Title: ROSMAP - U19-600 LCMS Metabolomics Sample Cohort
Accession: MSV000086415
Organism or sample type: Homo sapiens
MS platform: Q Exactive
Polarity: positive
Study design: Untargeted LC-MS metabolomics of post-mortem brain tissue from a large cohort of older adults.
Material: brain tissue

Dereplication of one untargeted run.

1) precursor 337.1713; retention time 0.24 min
60.0564   14; 70.0658   64 [C4H8N+]
112.0871   19 [C5H10N3+]; 114.1028   18 [C5H12N3+]
116.0708   7 [C5H10NO2+]; 130.0975   9 [C5H12N3O+]
158.0923   9 [C6H12N3O2+]; 173.1396   10 [C7H17N4O+]
175.1188   24 [C6H15N4O2+]; 198.1123   7 [C10H16NO3+]
237.0868   8 [C11H13N2O4+]; 257.1605   14 [C11H21N4O3+ loss of CH4O4]
319.1609   8 [C12H23N4O6+ loss of H2O]; 337.1713   100 [C12H25N4O7+ precursor]
ID: Likely formula C12H24N4O7 ([M+H]+, ion C12H25N4O7+). Estimated probability 0.98.
Chance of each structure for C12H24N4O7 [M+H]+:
  N2-Fructopyranosylarginine, N=C(N)NCCCC(NCC1(O)OCC(O)C(O)C1O)C(=O)O 0.22
  NC(N)=NCCCC(NCC(=O)C(O)C(O)C(O)CO)C(=O)O 0.09
  NC(N)=NCCCC(NC1C(O)OC(CO)C(O)C1O)C(=O)O 0.05
  other 0.64

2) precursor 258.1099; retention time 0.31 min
70.0658   15 [C4H8N+]; 84.0813   14 [C5H10N+]
88.0398   8 [C3H6NO2+]; 98.9845   12 [H4O4P+]
104.1073   100 [C5H14NO+]; 123.0555   12
124.9999   9 [C2H6O4P+]; 130.0975   8
135.0918   18; 137.0457   8
138.0914   17 [C8H12NO+]; 197.1398   11
241.1292   16; 258.1096   20 [C8H21NO6P+ precursor]
ID: The ion is C8H21NO6P+. Estimated probability 0.94.

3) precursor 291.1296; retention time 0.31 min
58.0659   37 [C3H8N+]; 60.0564   6
70.0658   100 [C4H8N+]; 72.0814   7 [C4H10N+]
84.0450   5 [C4H6NO+]; 112.0872   37 [C5H10N3+]
116.0709   6 [C5H10NO2+]; 130.0499   5 [C5H8NO3+]
158.0924   4 [C6H12N3O2+]; 161.0919   15 [C6H13N2O3+]
175.1188   40 [C6H15N4O2+]; 215.1022   5 [C9H15N2O4+ loss of CH4N2O2]
238.0818   4 [C10H12N3O4+ loss of 2 H2O + NH3]; 291.1292   43 [C10H19N4O6+ precursor]
ID: Likely formula C10H18N4O6 ([M+H]+, ion C10H19N4O6+). Estimated probability 0.96.
Chance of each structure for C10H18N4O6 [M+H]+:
  Argininosuccinic acid, N=C(NCCCC(N)C(=O)O)NC(CC(=O)O)C(=O)O 0.28
  N=C(N)NCCCC(NC(=O)CC(O)C(=O)O)C(=O)O 0.05
  N2-(3-Carboxy-2-hydroxy-1-oxopropyl)arginine, N=C(N)NCCCC(NC(=O)C(O)CC(=O)O)C(=O)O 0.04
  other 0.63

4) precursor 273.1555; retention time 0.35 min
70.0658   47 [C4H8N+]; 99.0444   29 [C5H7O2+]
112.0871   15 [C5H10N3+]; 116.0710   19 [C5H10NO2+]
149.1074   21 [C9H13N2+]; 152.1069   20 [C9H14NO+]
158.0924   24 [C6H12N3O2+]; 174.9913   22
175.1189   32 [C6H15N4O2+ loss of C5H6O2]; 195.1130   14 [C10H15N2O2+ loss of CH6N2O2]
211.1552   17 [C10H19N4O+ loss of CH2O3]; 255.1450   23 [C11H19N4O3+ loss of H2O]
256.1291   15 [C11H18N3O4+ loss of NH3]; 273.1553   100 [C11H21N4O4+ precursor]
ID: Likely formula C11H20N4O4 ([M+H]+, ion C11H21N4O4+). Class: Carboxylic acids and derivatives. Estimated probability 0.95.
Chance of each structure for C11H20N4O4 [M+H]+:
  CC(=O)CCC(=O)NC(CCCNC(=N)N)C(=O)O (in silico) 0.12
  other 0.88

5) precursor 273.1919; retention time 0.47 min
60.0564   29; 70.0658   23 [C4H8N+]
72.0814   8 [C4H10N+]; 112.0870   5 [C5H10N3+]
114.1028   14 [C5H12N3+]; 130.0976   17 [C5H12N3O+]
158.0922   10 [C6H12N3O2+]; 168.1382   56 [C10H18NO+]
169.1414   6; 170.1539   22 [C10H20NO+]
214.1436   17 [C11H20NO3+ loss of CH5N3]; 238.1549   7 [C12H20N3O2+ loss of H2O + NH3]
256.1654   10 [C12H22N3O3+ loss of NH3]; 273.1918   100 [C12H25N4O3+ precursor]
ID: Likely formula C12H24N4O3 ([M+H]+, ion C12H25N4O3+). Class: Carboxylic acids and derivatives. Estimated probability 0.96.

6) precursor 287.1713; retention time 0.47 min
60.0564   10; 70.0658   26 [C4H8N+]
72.0815   32 [C4H10N+]; 112.0871   8 [C5H10N3+]
113.0600   58 [C6H9O2+]; 116.0709   23 [C5H10NO2+]
158.0924   38 [C6H12N3O2+]; 163.1230   7
171.1490   10; 175.1189   46 [C6H15N4O2+]
209.1284   12 [C11H17N2O2+ loss of CH6N2O2]; 252.1343   10
269.1607   12 [C12H21N4O3+ loss of H2O]; 287.1711   100 [C12H23N4O4+ precursor]
ID: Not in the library, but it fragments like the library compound (CCCC=CC(=O)NC(CCCNC(=N)N)C(=O)O) offset by +15.9949 = +O. 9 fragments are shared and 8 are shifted. Ion C12H23N4O4+, neutral C12H22N4O4. The scaffold is a hypothesis.

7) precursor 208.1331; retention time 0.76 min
52.9051   8; 84.9601   26
87.0445   60 [C4H7O2+]; 122.0965   100 [C8H12N+ loss of C4H6O2]
123.1000   11; 129.0182   22
143.9967   8; 156.9741   9
184.9692   22; 190.9554   7
191.9346   8; 203.9381   10
208.1329   85 [C12H18NO2+ precursor]
ID: The ion is C12H18NO2+. Estimated probability 0.98.
Chance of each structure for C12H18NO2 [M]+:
  4-(2,4,6-trimethylpyridin-1-ium-1-yl)butanoic acid, Cc1cc(C)[n+](CCCC(=O)O)c(C)c1 0.44
  other 0.56

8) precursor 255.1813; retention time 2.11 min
61.9208   6; 70.0658   100 [C4H8N+]
70.9596   5; 77.8748   5
89.0603   8; 93.0253   6
112.0872   54 [C5H10N3+]; 140.0677   6
182.1762   6; 232.9232   8
255.1814   20 [C12H23N4O2+ precursor]
ID: The ion is C12H23N4O2+. This ion alone may not settle the call. Estimated probability 0.97.

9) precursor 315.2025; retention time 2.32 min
70.0658   19 [C4H8N+]; 74.0970   6 [C4H12N+]
95.0858   6 [C7H11+]; 102.0918   7 [C5H12NO+]
116.0707   9 [C5H10NO2+]; 123.0806   7 [C8H11O+]
141.0909   52 [C8H13O2+]; 149.0596   7 [C9H9O2+]
158.0925   21 [C6H12N3O2+]; 175.1188   41 [C6H15N4O2+]
193.1383   10; 236.1750   5
298.1759   7 [C14H24N3O4+ loss of NH3]; 315.2025   100 [C14H27N4O4+ precursor]
ID: Likely formula C14H26N4O4 ([M+H]+, ion C14H27N4O4+). Estimated probability 0.90.
Chance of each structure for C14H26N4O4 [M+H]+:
  CCCCC(=O)CCC(=O)NC(CCCNC(=N)N)C(=O)O (in silico) 0.13
  CCCCCC(=O)CC(=O)NC(CCCNC(=N)N)C(=O)O (in silico) 0.04
  CCCC(=O)CCCC(=O)NC(CCCNC(=N)N)C(=O)O (in silico) 0.03
  other 0.80

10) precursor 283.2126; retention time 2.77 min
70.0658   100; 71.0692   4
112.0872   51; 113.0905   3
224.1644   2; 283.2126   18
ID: No annotation.

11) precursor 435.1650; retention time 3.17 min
69.0342   6 [C4H5O+]; 107.0494   10 [C7H7O+]
145.0648   9 [C10H9O+]; 149.0232   6 [C8H5O3+]
167.0702   53 [C9H11O3+]; 181.0494   100 [C9H9O4+]
182.0527   13; 187.0752   7 [C12H11O2+]
201.0547   8 [C12H9O3+]; 233.0812   51 [C13H13O4+]
234.0837   7; 263.0909   8 [C14H15O5+]
414.6540   6; 417.1531   7
ID: Likely formula C22H26O9 ([M+H]+, ion C22H27O9+). Class: Furanoid lignans. Estimated probability 0.94.
Chance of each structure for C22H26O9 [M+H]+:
  Ciwujiatone, COc1cc(C(=O)C2COC(c3cc(OC)c(O)c(OC)c3)C2CO)cc(OC)c1O 0.45
  COc1cc(C2OCC3C2COC3(O)c2cc(OC)c(O)c(OC)c2)cc(OC)c1O (in silico) 0.03
  other 0.52

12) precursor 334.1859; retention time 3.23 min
74.0971   20; 93.0703   15 [C7H9+]
133.1012   47 [C10H13+]; 139.0752   13 [C8H11O2+]
151.1118   18 [C10H15O+]; 161.0962   29 [C11H13O+]
179.1066   20 [C11H15O2+]; 189.0907   24 [C12H13O2+]
199.0965   13 [C10H15O4+]; 207.1018   19 [C12H15O3+]
225.1118   30 [C12H17O4+]; 281.1381   14 [C15H21O5+ loss of 2 H2O + NH3]
299.1486   100 [C15H23O6+ loss of H2O + NH3]; 327.3580   11
ID: The ion is C15H28NO7+. Estimated probability 1.00.

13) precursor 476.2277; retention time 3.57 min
81.0708   5 [C6H9+]; 85.0291   12 [C4H5O2+]
91.8887   7; 99.0808   23 [C6H11O+]
127.0391   4 [C6H7O3+]; 180.0868   5 [C6H14NO5+]
211.0756   10 [C14H11O2+]; 237.0909   20 [C16H13O2+]
279.1378   29 [C19H19O2+]; 280.1420   6
281.1541   13 [C19H21O2+]; 297.1483   100 [C19H21O3+]
298.1514   21; 346.2997   4
ID: Likely formula C25H30O8 ([M+NH4]+, ion C25H34NO8+). Estimated probability 0.97.
Chance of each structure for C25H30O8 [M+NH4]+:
  O=C1CCCCc2ccc(O)c(c2)-c2cc(ccc2OC2OC(CO)C(O)C(O)C2O)CC1 0.14
  O=C1CCCCc2ccc(OC3OC(CO)C(O)C(O)C3O)c(c2)Oc2ccc(cc2)CC1 0.11
  other 0.75
